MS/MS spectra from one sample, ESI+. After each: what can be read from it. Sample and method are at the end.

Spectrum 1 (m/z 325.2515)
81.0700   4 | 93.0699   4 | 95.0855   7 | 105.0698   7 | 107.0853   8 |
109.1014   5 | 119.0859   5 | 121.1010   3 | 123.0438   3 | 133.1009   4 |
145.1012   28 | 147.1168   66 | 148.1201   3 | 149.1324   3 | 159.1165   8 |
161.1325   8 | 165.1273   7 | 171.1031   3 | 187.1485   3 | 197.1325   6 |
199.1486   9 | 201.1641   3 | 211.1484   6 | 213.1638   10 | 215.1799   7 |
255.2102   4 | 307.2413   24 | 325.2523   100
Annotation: Ion formula C23H33O+; adduct and structure open. tR 5.5 min.
Peak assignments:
81.0700: C6H9+
93.0699: C7H9+
95.0855: C7H11+
105.0698: C8H9+
107.0853: C8H11+
109.1014: C8H13+
119.0859: C9H11+
121.1010: C9H13+
133.1009: C10H13+
145.1012: C11H13+
147.1168: C11H15+
149.1324: C11H17+
159.1165: C12H15+
161.1325: C12H17+
165.1273: C11H17O+
187.1485: C14H19+
197.1325: C15H17+
199.1486: C15H19+
201.1641: C15H21+
211.1484: C16H19+
213.1638: C16H21+
215.1799: C16H23+
255.2102: C19H27+ loss of C4H6O
307.2413: C23H31+ loss of H2O
325.2523: C23H33O+ precursor

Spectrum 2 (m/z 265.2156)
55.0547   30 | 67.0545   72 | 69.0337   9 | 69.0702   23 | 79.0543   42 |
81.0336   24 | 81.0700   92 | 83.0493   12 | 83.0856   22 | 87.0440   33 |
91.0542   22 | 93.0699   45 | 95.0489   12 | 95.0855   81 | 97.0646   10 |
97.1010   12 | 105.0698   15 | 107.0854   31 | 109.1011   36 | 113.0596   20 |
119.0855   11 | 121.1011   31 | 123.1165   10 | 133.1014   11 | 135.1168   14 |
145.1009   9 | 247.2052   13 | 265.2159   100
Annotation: Ion formula C17H29O2+; adduct and structure open. Likely class: Fatty Acyls. tR 5.7 min.
Peak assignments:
55.0547: C4H7+
67.0545: C5H7+
69.0337: C4H5O+
69.0702: C5H9+
79.0543: C6H7+
81.0336: C5H5O+
81.0700: C6H9+
83.0493: C5H7O+
83.0856: C6H11+
87.0440: C4H7O2+
91.0542: C7H7+
93.0699: C7H9+
95.0489: C6H7O+
95.0855: C7H11+
97.0646: C6H9O+
97.1010: C7H13+
105.0698: C8H9+
107.0854: C8H11+
109.1011: C8H13+
113.0596: C6H9O2+
119.0855: C9H11+
121.1011: C9H13+
123.1165: C9H15+
133.1014: C10H13+
135.1168: C10H15+
145.1009: C11H13+
247.2052: C17H27O+ loss of H2O
265.2159: C17H29O2+ precursor

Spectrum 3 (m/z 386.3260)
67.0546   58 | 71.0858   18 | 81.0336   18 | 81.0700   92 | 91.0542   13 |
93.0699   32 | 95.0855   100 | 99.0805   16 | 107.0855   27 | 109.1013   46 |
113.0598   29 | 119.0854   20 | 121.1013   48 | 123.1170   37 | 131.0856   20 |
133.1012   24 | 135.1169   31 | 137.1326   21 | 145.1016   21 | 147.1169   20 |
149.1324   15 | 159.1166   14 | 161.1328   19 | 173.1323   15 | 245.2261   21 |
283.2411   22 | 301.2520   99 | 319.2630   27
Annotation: Tentative composition C22H44NO4+. tR 5.8 min.
Peak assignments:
67.0546: C5H7+
71.0858: C5H11+
81.0336: C5H5O+
81.0700: C6H9+
91.0542: C7H7+
93.0699: C7H9+
95.0855: C7H11+
99.0805: C6H11O+
107.0855: C8H11+
109.1013: C8H13+
113.0598: C6H9O2+
119.0854: C9H11+
121.1013: C9H13+
123.1170: C9H15+
131.0856: C10H11+
133.1012: C10H13+
135.1169: C10H15+
137.1326: C10H17+
145.1016: C11H13+
147.1169: C11H15+
149.1324: C11H17+
159.1166: C12H15+
161.1328: C12H17+
173.1323: C13H17+
283.2411: C21H31+
301.2520: C21H33O+ loss of CH11NO3
319.2630: C21H35O2+ loss of CH9NO2

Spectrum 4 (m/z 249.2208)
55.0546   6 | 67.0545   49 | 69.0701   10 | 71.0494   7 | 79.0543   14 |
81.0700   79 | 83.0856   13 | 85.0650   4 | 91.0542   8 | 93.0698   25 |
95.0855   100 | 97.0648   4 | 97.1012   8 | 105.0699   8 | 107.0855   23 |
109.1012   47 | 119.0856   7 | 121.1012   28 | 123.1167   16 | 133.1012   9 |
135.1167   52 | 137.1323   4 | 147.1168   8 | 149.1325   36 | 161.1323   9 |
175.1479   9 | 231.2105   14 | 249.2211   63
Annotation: Ion formula C17H29O+; adduct and structure open. tR 5.5 min.
Peak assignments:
55.0546: C4H7+
67.0545: C5H7+
69.0701: C5H9+
71.0494: C4H7O+
79.0543: C6H7+
81.0700: C6H9+
83.0856: C6H11+
85.0650: C5H9O+
91.0542: C7H7+
93.0698: C7H9+
95.0855: C7H11+
97.0648: C6H9O+
97.1012: C7H13+
105.0699: C8H9+
107.0855: C8H11+
109.1012: C8H13+
119.0856: C9H11+
121.1012: C9H13+
123.1167: C9H15+
133.1012: C10H13+
135.1167: C10H15+
137.1323: C10H17+
147.1168: C11H15+
149.1325: C11H17+
161.1323: C12H17+ loss of C5H12O
175.1479: C13H19+ loss of C4H10O
231.2105: C17H27+ loss of H2O
249.2211: C17H29O+ precursor

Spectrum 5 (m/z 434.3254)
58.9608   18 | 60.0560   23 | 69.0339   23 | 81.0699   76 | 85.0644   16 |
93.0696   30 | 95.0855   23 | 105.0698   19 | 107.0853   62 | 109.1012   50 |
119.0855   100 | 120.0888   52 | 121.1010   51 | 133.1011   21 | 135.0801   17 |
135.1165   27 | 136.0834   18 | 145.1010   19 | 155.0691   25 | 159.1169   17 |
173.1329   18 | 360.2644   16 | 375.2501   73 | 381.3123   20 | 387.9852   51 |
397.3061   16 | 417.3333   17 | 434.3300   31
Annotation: Ion formula C26H44NO4+; adduct and structure open. tR 5.5 min.
Peak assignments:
69.0339: C4H5O+
81.0699: C6H9+
85.0644: C5H9O+
93.0696: C7H9+
95.0855: C7H11+
105.0698: C8H9+
107.0853: C8H11+
109.1012: C8H13+
119.0855: C9H11+
121.1010: C9H13+
133.1011: C10H13+
135.0801: C9H11O+
135.1165: C10H15+
145.1010: C11H13+
159.1169: C12H15+
173.1329: C13H17+
360.2644: C23H36O3+•
434.3300: C26H44NO4+ precursor

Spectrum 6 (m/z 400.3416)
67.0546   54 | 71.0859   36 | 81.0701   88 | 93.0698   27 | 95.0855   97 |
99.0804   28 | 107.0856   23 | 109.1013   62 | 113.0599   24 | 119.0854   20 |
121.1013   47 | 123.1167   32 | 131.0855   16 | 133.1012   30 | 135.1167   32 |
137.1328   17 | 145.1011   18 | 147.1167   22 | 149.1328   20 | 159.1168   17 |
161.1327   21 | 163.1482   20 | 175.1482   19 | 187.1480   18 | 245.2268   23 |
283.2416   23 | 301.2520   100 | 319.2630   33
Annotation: Ion formula C23H46NO4+; adduct and structure open. tR 5.8 min.
Peak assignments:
67.0546: C5H7+
71.0859: C5H11+
81.0701: C6H9+
93.0698: C7H9+
95.0855: C7H11+
99.0804: C6H11O+
107.0856: C8H11+
109.1013: C8H13+
113.0599: C6H9O2+
119.0854: C9H11+
121.1013: C9H13+
123.1167: C9H15+
131.0855: C10H11+
133.1012: C10H13+
135.1167: C10H15+
137.1328: C10H17+
145.1011: C11H13+
147.1167: C11H15+
149.1328: C11H17+
159.1168: C12H15+
161.1327: C12H17+
163.1482: C12H19+
175.1482: C13H19+
187.1480: C14H19+
283.2416: C21H31+
301.2520: C21H33O+ loss of C2H13NO3
319.2630: C21H35O2+ loss of C2H11NO2

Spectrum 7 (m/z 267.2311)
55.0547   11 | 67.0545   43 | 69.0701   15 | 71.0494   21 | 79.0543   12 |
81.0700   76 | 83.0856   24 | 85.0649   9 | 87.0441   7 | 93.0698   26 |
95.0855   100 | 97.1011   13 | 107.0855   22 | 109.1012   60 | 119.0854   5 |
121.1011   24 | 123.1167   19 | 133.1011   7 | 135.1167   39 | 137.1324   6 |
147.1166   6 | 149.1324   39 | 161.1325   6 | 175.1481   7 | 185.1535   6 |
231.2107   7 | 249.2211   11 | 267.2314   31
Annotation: Ion formula C17H31O2+; adduct and structure open. tR 5.5 min.
Peak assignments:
55.0547: C4H7+
67.0545: C5H7+
69.0701: C5H9+
71.0494: C4H7O+
79.0543: C6H7+
81.0700: C6H9+
83.0856: C6H11+
85.0649: C5H9O+
87.0441: C4H7O2+
93.0698: C7H9+
95.0855: C7H11+
97.1011: C7H13+
107.0855: C8H11+
109.1012: C8H13+
119.0854: C9H11+
121.1011: C9H13+
123.1167: C9H15+
133.1011: C10H13+
135.1167: C10H15+
137.1324: C10H17+
149.1324: C11H17+
185.1535: C11H21O2+ loss of C6H10
231.2107: C17H27+ loss of 2 H2O
249.2211: C17H29O+ loss of H2O
267.2314: C17H31O2+ precursor

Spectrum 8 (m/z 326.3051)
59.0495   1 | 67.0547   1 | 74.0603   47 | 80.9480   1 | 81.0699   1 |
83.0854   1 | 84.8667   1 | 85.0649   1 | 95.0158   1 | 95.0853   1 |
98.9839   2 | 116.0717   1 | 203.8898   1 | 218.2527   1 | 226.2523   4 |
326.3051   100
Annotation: Ion formula C20H40NO2+; adduct and structure open. tR 5.7 min.
Ranked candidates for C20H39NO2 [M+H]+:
N-(2-oxopropyl)heptadecanamide, CCCCCCCCCCCCCCCCC(=O)NCC(C)=O, p=0.13
not listed, p=0.87
Peak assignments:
74.0603: C3H8NO+
226.2523: C15H32N+
326.3051: C20H40NO2+ precursor

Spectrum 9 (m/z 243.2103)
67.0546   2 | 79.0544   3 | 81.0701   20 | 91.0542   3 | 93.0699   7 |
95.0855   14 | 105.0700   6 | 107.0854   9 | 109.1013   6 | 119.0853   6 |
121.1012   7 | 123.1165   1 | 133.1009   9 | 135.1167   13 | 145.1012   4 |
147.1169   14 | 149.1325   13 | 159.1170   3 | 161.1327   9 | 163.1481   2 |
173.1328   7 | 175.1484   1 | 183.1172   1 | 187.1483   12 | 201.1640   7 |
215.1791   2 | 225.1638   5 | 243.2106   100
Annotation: Ion formula C18H27+; adduct and structure open. tR 5.7 min.
Peak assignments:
67.0546: C5H7+
79.0544: C6H7+
81.0701: C6H9+
91.0542: C7H7+
93.0699: C7H9+
95.0855: C7H11+
105.0700: C8H9+
107.0854: C8H11+
109.1013: C8H13+
119.0853: C9H11+
121.1012: C9H13+
123.1165: C9H15+
133.1009: C10H13+
135.1167: C10H15+
145.1012: C11H13+ loss of C7H14
147.1169: C11H15+ loss of C7H12
149.1325: C11H17+ loss of C7H10
159.1170: C12H15+ loss of C6H12
161.1327: C12H17+ loss of C6H10
163.1481: C12H19+ loss of C6H8
173.1328: C13H17+ loss of C5H10
175.1484: C13H19+ loss of C5H8
187.1483: C14H19+ loss of C4H8
201.1640: C15H21+ loss of C3H6
215.1791: C16H23+ loss of C2H4
243.2106: C18H27+ precursor

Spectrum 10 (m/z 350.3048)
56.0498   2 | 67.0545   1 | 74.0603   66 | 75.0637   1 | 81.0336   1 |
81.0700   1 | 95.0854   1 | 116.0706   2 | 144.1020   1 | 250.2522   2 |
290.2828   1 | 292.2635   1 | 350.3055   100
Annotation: Ion formula C22H40NO2+; adduct and structure open. tR 5.5 min.
Peak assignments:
74.0603: C3H8NO+
350.3055: C22H40NO2+ precursor

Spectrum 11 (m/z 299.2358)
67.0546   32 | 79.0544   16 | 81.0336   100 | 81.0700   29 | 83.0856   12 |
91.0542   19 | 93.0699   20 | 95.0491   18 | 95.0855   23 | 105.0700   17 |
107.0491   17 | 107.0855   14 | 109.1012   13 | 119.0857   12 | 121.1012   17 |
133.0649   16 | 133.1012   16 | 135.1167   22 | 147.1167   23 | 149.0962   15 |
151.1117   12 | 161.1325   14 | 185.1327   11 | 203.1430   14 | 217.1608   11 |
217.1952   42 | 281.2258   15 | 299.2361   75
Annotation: Ion formula C21H31O+; adduct and structure open. tR 5.6 min.
Peak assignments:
67.0546: C5H7+
79.0544: C6H7+
81.0336: C5H5O+
81.0700: C6H9+
83.0856: C6H11+
91.0542: C7H7+
93.0699: C7H9+
95.0491: C6H7O+
95.0855: C7H11+
105.0700: C8H9+
107.0491: C7H7O+
107.0855: C8H11+
109.1012: C8H13+
119.0857: C9H11+
121.1012: C9H13+
133.0649: C9H9O+
133.1012: C10H13+
135.1167: C10H15+
147.1167: C11H15+
149.0962: C10H13O+
151.1117: C10H15O+
161.1325: C12H17+
185.1327: C14H17+
203.1430: C14H19O+ loss of C7H12
217.1952: C16H25+ loss of C5H6O
281.2258: C21H29+ loss of H2O
299.2361: C21H31O+ precursor

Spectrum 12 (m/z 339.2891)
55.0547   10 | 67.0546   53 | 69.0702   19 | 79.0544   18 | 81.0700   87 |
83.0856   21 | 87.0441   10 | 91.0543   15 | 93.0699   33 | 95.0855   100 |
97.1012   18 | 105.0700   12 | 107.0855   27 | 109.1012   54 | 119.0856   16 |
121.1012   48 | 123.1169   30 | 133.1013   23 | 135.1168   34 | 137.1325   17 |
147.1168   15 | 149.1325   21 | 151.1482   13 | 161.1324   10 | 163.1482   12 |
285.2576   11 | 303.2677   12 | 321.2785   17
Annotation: Ion formula C21H39O3+; adduct and structure open. Likely class: Fatty Acyls. tR 5.6 min.
Peak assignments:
55.0547: C4H7+
67.0546: C5H7+
69.0702: C5H9+
79.0544: C6H7+
81.0700: C6H9+
83.0856: C6H11+
87.0441: C4H7O2+
91.0543: C7H7+
93.0699: C7H9+
95.0855: C7H11+
97.1012: C7H13+
105.0700: C8H9+
107.0855: C8H11+
109.1012: C8H13+
119.0856: C9H11+
121.1012: C9H13+
123.1169: C9H15+
133.1013: C10H13+
135.1168: C10H15+
137.1325: C10H17+
147.1168: C11H15+
149.1325: C11H17+
151.1482: C11H19+
161.1324: C12H17+
163.1482: C12H19+
285.2576: C21H33+ loss of 3 H2O
303.2677: C21H35O+ loss of 2 H2O
321.2785: C21H37O2+ loss of H2O

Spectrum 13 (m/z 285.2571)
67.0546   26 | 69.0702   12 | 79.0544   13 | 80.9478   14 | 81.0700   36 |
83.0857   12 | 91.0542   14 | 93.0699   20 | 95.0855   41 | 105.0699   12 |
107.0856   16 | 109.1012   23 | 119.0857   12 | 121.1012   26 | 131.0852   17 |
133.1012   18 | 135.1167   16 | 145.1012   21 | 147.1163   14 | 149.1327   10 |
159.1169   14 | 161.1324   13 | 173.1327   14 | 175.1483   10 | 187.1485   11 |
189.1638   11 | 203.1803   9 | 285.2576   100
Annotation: Ion formula C21H33+; adduct and structure open. tR 5.7 min.
Ranked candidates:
pregnanediol, CC(O)C1CCC2C3CCC4CC(O)CCC4(C)C3CCC12C as [M+H-2H2O]+, p=0.30
C=C1CCC(=CC=C2CCCC3(C)C(C)CCC23)CC1C as [M+H]+, p=0.06
bolasterone m, CC1CC2CC(O)CCC2(C)C2CCC3(C)C(CCC3(C)O)C12 as [M+H-2H2O]+, p=0.03
not listed, p=0.61
Peak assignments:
67.0546: C5H7+
69.0702: C5H9+
79.0544: C6H7+
81.0700: C6H9+
83.0857: C6H11+
91.0542: C7H7+
93.0699: C7H9+
95.0855: C7H11+
105.0699: C8H9+
107.0856: C8H11+
109.1012: C8H13+
119.0857: C9H11+
121.1012: C9H13+
131.0852: C10H11+
133.1012: C10H13+
135.1167: C10H15+
145.1012: C11H13+
147.1163: C11H15+
149.1327: C11H17+
159.1169: C12H15+
161.1324: C12H17+
173.1327: C13H17+
175.1483: C13H19+
187.1485: C14H19+ loss of C7H14
189.1638: C14H21+ loss of C7H12
203.1803: C15H23+ loss of C6H10
285.2576: C21H33+ precursor

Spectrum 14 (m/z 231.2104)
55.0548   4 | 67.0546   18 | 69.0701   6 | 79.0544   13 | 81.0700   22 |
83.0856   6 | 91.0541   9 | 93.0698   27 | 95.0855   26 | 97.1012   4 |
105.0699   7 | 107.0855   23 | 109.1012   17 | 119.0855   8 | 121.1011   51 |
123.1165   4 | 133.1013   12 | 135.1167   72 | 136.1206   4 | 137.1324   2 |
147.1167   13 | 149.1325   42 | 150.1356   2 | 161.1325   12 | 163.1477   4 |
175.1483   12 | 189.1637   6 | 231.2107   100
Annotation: Ion formula C17H27+; adduct and structure open. tR 5.6 min.
Peak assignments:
55.0548: C4H7+
67.0546: C5H7+
69.0701: C5H9+
79.0544: C6H7+
81.0700: C6H9+
83.0856: C6H11+
91.0541: C7H7+
93.0698: C7H9+
95.0855: C7H11+
97.1012: C7H13+
105.0699: C8H9+
107.0855: C8H11+
109.1012: C8H13+
119.0855: C9H11+
121.1011: C9H13+
123.1165: C9H15+
133.1013: C10H13+ loss of C7H14
135.1167: C10H15+ loss of C7H12
147.1167: C11H15+ loss of C6H12
149.1325: C11H17+ loss of C6H10
161.1325: C12H17+ loss of C5H10
163.1477: C12H19+ loss of C5H8
175.1483: C13H19+ loss of C4H8
189.1637: C14H21+ loss of C3H6
231.2107: C17H27+ precursor

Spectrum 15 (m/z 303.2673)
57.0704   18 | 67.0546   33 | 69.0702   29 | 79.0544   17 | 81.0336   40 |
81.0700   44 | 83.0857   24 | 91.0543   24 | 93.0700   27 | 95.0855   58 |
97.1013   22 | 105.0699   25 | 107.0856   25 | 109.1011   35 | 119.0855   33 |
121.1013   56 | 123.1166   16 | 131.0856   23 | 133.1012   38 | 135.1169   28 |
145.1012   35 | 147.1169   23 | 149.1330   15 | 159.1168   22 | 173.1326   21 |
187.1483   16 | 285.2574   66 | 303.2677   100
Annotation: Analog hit: FA 20:3 | [M+H-H2O]+ | delta +14.0157 | +CH2. Ion formula C21H35O+. Suggests one more CH2 (methylated form or homolog). The link is tentative. tR 5.6 min.
Peak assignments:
57.0704: C4H9+
67.0546: C5H7+
69.0702: C5H9+
79.0544: C6H7+
81.0700: C6H9+
83.0857: C6H11+
91.0543: C7H7+
93.0700: C7H9+
95.0855: C7H11+
97.1013: C7H13+
105.0699: C8H9+
107.0856: C8H11+
109.1011: C8H13+
119.0855: C9H11+
121.1013: C9H13+
123.1166: C9H15+
131.0856: C10H11+
133.1012: C10H13+
135.1169: C10H15+
145.1012: C11H13+
147.1169: C11H15+
149.1330: C11H17+
159.1168: C12H15+
173.1326: C13H17+
187.1483: C14H19+
285.2574: C21H33+ loss of H2O
303.2677: C21H35O+ precursor

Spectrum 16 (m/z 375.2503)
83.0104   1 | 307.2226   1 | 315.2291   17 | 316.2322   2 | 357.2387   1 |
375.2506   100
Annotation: C21H36NaO4+; most likely C21H36O4 as [M+Na]+. No structure assigned. tR 5.6 min.
Peak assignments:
83.0104: C2H4NaO2+
315.2291: C19H32NaO2+ loss of C2H4O2
357.2387: C21H34NaO3+ loss of H2O
375.2506: C21H36NaO4+ precursor

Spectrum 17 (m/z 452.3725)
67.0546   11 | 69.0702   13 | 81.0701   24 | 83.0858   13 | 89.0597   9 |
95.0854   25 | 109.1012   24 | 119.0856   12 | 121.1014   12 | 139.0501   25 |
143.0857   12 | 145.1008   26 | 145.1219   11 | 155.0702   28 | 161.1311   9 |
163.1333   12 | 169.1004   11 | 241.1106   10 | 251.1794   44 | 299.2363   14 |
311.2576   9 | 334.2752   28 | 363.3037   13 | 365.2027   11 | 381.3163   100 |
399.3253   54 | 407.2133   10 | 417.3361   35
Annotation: Ion formula C27H50NO4+; adduct and structure open. Likely class: Steroids and steroid derivatives. tR 5.7 min.
Peak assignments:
67.0546: C5H7+
69.0702: C5H9+
81.0701: C6H9+
83.0858: C6H11+
95.0854: C7H11+
109.1012: C8H13+
119.0856: C9H11+
121.1014: C9H13+
143.0857: C11H11+
145.1008: C11H13+
145.1219: C8H17O2+
155.0702: C8H11O3+
163.1333: C8H19O3+
169.1004: C13H13+
311.2576: C19H35O3+
334.2752: C21H36NO2+
363.3037: C27H39+ loss of H11NO4
381.3163: C27H41O+ loss of H9NO3
399.3253: C27H43O2+ loss of 2 H2O + NH3
417.3361: C27H45O3+ loss of H2O + NH3

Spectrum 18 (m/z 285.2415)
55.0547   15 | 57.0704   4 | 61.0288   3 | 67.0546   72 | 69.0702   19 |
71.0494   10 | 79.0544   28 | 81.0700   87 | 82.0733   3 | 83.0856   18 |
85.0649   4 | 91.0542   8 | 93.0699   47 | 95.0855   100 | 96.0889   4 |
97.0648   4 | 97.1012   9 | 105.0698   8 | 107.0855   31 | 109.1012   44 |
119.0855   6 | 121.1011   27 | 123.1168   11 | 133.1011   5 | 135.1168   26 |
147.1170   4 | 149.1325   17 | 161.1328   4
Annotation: Ion formula C17H33O3+; adduct and structure open. tR 5.6 min.
Peak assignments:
55.0547: C4H7+
57.0704: C4H9+
67.0546: C5H7+
69.0702: C5H9+
71.0494: C4H7O+
79.0544: C6H7+
81.0700: C6H9+
83.0856: C6H11+
85.0649: C5H9O+
91.0542: C7H7+
93.0699: C7H9+
95.0855: C7H11+
97.1012: C7H13+
105.0698: C8H9+
107.0855: C8H11+
109.1012: C8H13+
119.0855: C9H11+
121.1011: C9H13+
123.1168: C9H15+
133.1011: C10H13+
135.1168: C10H15+
149.1325: C11H17+

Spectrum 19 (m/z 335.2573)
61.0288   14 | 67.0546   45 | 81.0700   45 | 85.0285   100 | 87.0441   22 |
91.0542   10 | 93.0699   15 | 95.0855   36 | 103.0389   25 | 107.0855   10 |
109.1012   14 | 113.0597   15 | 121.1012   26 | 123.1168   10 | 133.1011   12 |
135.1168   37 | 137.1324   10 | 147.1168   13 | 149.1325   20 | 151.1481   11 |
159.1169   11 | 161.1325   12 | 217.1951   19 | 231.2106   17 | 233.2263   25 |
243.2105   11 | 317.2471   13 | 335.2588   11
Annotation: Ion formula C21H35O3+; adduct and structure open. tR 5.6 min.
Peak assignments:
61.0288: C2H5O2+
67.0546: C5H7+
81.0700: C6H9+
85.0285: C4H5O2+
87.0441: C4H7O2+
91.0542: C7H7+
93.0699: C7H9+
95.0855: C7H11+
103.0389: C4H7O3+
107.0855: C8H11+
109.1012: C8H13+
113.0597: C6H9O2+
121.1012: C9H13+
123.1168: C9H15+
133.1011: C10H13+
135.1168: C10H15+
137.1324: C10H17+
147.1168: C11H15+
149.1325: C11H17+
151.1481: C11H19+
159.1169: C12H15+
161.1325: C12H17+
217.1951: C16H25+
231.2106: C17H27+
233.2263: C17H29+
243.2105: C18H27+ loss of C3H8O3
317.2471: C21H33O2+ loss of H2O
335.2588: C21H35O3+ precursor

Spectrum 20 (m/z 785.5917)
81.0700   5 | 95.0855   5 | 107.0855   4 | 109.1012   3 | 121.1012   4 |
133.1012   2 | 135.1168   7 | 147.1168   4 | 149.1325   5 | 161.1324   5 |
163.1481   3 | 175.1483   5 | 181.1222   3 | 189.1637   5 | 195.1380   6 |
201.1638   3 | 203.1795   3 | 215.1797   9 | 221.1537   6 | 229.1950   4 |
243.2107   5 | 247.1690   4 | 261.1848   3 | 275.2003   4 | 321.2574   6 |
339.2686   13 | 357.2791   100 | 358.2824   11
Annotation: Ion formula C48H81O8+; adduct and structure open. Likely class: Steroids and steroid derivatives. tR 5.7 min.
Ranked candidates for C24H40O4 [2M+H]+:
Deoxycholic acid, CC(CCC(=O)O)C1CCC2C3CCC4CC(O)CCC4(C)C3CC(O)C12C, p=0.30
ChenoDeoxyCholic acid, CC(CCC(=O)O)C1CCC2C3C(O)CC4CC(O)CCC4(C)C3CCC12C, p=0.14
Hyodeoxycholic acid, CC(CCC(=O)O)C1CCC2C3CC(O)C4CC(O)CCC4(C)C3CCC12C, p=0.07
1beta,3alpha-Dihydroxy-5beta-cholan-24-oic Acid, CC(CCC(=O)O)C1CCC2C3CCC4CC(O)CC(O)C4(C)C3CCC12C, p=0.04
CC(CCC(=O)O)C1CCC2C3CCC4CC(O)CCC4(C)C3C(O)CC12C, p=0.04
not listed, p=0.41
Peak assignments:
81.0700: C6H9+
95.0855: C7H11+
121.1012: C9H13+
135.1168: C10H15+
147.1168: C11H15+
149.1325: C11H17+
161.1324: C12H17+
175.1483: C13H19+
189.1637: C14H21+
195.1380: C12H19O2+
215.1797: C16H23+
221.1537: C14H21O2+
243.2107: C18H27+
247.1690: C16H23O2+
321.2574: C24H33+
339.2686: C24H35O+
357.2791: C24H37O2+

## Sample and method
Species: Homo sapiens
Instrument: Q Exactive
Preparation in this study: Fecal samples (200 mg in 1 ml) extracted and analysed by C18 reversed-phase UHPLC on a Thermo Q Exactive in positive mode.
Study design: Human stool samples were stored either dry or in buffer to optimise fecal metabolomics sample handling. Paired samples from the same specimens were compared between the two storage conditions, alongside blanks, washes and standard mixes.
Method: C18 RP UHPLC positive, Q Exactive
Material: stool
Treatment: stored dry (no buffer)
Dataset: Neurogerm Core buffer-stored samples.
